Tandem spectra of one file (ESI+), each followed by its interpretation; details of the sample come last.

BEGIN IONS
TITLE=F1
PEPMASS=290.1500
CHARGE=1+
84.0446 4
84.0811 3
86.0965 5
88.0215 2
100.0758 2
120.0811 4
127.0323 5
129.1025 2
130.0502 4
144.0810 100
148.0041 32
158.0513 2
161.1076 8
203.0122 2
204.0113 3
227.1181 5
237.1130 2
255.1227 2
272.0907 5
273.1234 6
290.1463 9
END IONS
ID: Ion C15H20N3O3+, likely [M+H]+ of C15H19N3O3; structure open. Confidence 0.93. RT 4.0 min.
Structure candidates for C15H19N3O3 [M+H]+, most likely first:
  2-amino-5-[2-(1H-indol-3-yl)ethylamino]-5-oxopentanoic acid, NC(CCC(=O)NCCc1c[nH]c2ccccc12)C(=O)O (in silico): 21%
  none of these: 79%
Peak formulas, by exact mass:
  84.0446: C4H6NO+
  86.0965: C5H12N+
  120.0811: C8H10N+
  144.0810: C10H10N+
  161.1076: C10H13N2+
  227.1181: C14H15N2O+ (CH5NO2 lost)
  273.1234: C15H17N2O3+ (NH3 lost)

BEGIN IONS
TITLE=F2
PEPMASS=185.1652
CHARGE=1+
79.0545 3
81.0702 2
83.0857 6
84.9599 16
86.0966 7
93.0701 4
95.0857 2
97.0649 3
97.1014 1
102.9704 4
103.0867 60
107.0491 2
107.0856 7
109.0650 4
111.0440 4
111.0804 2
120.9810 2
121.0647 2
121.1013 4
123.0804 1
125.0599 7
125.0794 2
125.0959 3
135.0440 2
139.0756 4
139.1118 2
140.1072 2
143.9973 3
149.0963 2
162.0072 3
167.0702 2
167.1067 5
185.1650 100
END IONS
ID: Composition C10H21N2O+; not identified further. Confidence 0.91. RT 4.0 min.
Peak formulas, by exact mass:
  79.0545: C6H7+
  83.0857: C6H11+
  86.0966: C5H12N+ (C5H9NO lost)
  93.0701: C7H9+ (C3H12N2O lost)
  97.0649: C6H9O+ (C4H12N2 lost)
  103.0867: C4H11N2O+ (C6H10 lost)
  107.0856: C8H11+ (C2H10N2O lost)
  111.0804: C7H11O+ (C3H10N2 lost)
  121.1013: C9H13+ (CH8N2O lost)
  125.0959: C8H13O+ (C2H8N2 lost)
  185.1650: C10H21N2O+ precursor

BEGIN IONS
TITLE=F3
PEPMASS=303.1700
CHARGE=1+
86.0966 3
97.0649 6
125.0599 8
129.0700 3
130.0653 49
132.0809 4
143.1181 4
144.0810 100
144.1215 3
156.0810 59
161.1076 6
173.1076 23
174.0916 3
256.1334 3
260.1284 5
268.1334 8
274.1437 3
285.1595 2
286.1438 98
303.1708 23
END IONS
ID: Ion C17H23N2O3+, likely [M+H]+ of C17H22N2O3; structure open. Confidence 0.92. RT 4.1 min.
Peak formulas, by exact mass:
  97.0649: C6H9O+
  125.0599: C7H9O2+
  130.0653: C9H8N+
  132.0809: C9H10N+
  144.0810: C10H10N+
  156.0810: C11H10N+
  161.1076: C10H13N2+
  173.1076: C11H13N2+
  260.1284: C15H18NO3+ (C2H5N lost)
  268.1334: C17H18NO2+ (H2O + NH3 lost)
  286.1438: C17H20NO3+ (NH3 lost)
  303.1708: C17H23N2O3+ precursor

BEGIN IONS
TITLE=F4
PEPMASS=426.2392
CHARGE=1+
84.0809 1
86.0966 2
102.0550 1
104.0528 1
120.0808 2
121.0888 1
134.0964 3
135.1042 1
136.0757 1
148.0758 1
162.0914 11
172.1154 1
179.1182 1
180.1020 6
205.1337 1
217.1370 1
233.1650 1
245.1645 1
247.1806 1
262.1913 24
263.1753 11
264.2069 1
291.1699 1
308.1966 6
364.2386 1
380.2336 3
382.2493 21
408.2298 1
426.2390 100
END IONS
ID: Level 4: C24H31N3O4 | [M+H]+. RT 4.1 min.
Peak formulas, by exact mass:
  84.0809: C5H10N+
  86.0966: C5H12N+
  102.0550: C4H8NO2+
  120.0808: C8H10N+
  134.0964: C9H12N+
  148.0758: C9H10NO+
  162.0914: C10H12NO+
  180.1020: C10H14NO2+
  233.1650: C14H21N2O+
  247.1806: C15H23N2O+
  262.1913: C15H24N3O+
  263.1753: C15H23N2O2+
  264.2069: C15H26N3O+
  308.1966: C16H26N3O3+
  364.2386: C23H30N3O+ (CH2O3 lost)
  380.2336: C23H30N3O2+ (CH2O2 lost)
  382.2493: C23H32N3O2+ (CO2 lost)
  408.2298: C24H30N3O3+ (H2O lost)
  426.2390: C24H32N3O4+ precursor

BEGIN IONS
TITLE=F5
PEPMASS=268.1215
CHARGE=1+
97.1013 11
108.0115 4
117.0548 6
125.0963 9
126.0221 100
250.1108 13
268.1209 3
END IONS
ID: Ion C10H22NO5S+, likely [M+H]+ of C10H21NO5S; structure open. Likely class: Fatty Acyls. Confidence 0.98. RT 4.0 min.
Peak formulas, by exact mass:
  97.1013: C7H13+
  108.0115: C2H6NO2S+
  117.0548: C5H9O3+
  125.0963: C8H13O+
  126.0221: C2H8NO3S+
  250.1108: C10H20NO4S+ (H2O lost)
  268.1209: C10H22NO5S+ precursor

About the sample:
Source given for the study: environmental samples
Instrument: Q Exactive
Setting: coral reef, Moorea
Material: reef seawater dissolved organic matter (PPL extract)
Extract: solid-phase extraction (PPL)
Data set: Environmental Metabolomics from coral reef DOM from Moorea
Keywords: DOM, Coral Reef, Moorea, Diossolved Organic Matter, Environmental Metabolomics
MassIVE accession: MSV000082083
